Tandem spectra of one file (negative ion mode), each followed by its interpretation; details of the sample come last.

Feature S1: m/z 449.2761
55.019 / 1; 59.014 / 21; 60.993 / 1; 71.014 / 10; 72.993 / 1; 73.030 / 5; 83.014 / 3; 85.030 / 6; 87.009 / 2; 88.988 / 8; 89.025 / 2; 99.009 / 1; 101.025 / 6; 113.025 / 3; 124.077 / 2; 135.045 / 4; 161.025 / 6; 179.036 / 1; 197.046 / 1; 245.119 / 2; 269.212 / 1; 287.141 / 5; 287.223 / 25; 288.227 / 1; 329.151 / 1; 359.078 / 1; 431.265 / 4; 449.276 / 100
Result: Likely formula C22H42O9 ([M-H]-, ion C22H41O9-). Energy setting: 27.5.
Chance of each structure for C22H42O9 [M-H]-: 0.05 O=C(O)CCCCCCCCCCCCCC(O)COC1OC(CO)C(O)C(O)C1O (in silico) | 0.03 O=C(O)CCCCCCCCC(O)CCCCCCOC1OC(CO)C(O)C(O)C1O (in silico) | 0.03 O=C(O)CCCCCCC(O)CCCCCCCCOC1OC(CO)C(O)C(O)C1O (in silico) | 0.03 O=C(O)CCCCCCCC(O)CCCCCCCOC1OC(CO)C(O)C(O)C1O (in silico) | 0.86 not listed

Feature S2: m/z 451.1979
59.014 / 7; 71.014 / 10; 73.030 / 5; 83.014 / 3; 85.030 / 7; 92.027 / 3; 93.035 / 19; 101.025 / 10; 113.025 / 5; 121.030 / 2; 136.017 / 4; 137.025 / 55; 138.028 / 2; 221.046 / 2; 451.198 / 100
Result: Peaks explained: 137.025 C7H5O3-, 93.035 C6H5O-, 71.014 C3H3O2-. Likely formula C23H32O9 ([M-H]-, ion C23H31O9-). Energy setting: 27.5.

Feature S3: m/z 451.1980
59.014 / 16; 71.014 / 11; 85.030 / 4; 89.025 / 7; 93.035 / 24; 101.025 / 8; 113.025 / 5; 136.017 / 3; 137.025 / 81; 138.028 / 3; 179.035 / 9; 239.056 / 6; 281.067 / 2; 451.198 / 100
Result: Peaks explained: 137.025 C7H5O3-, 93.035 C6H5O-. Likely formula C23H32O9 ([M-H]-, ion C23H31O9-). Energy setting: 27.5.

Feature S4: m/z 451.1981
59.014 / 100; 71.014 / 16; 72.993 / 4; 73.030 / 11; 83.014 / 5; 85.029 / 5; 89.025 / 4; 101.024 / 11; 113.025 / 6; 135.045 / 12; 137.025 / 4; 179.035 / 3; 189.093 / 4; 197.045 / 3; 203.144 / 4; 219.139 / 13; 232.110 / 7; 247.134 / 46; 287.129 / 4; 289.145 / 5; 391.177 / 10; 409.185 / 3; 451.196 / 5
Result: Assigned ions: 247.134 C15H19O3-, 219.139 C14H19O2-, 135.045 C8H7O2-, 73.030 C3H5O2-, 71.014 C3H3O2-, 59.014 C2H3O2-. The ion is C23H31O9-. Energy setting: 27.5.

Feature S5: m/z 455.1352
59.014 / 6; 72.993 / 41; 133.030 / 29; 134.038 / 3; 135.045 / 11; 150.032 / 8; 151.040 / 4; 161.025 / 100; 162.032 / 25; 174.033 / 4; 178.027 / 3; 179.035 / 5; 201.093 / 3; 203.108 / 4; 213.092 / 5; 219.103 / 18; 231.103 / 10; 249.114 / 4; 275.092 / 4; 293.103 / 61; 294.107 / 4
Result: The ion is C24H23O9-. Energy setting: 27.5.
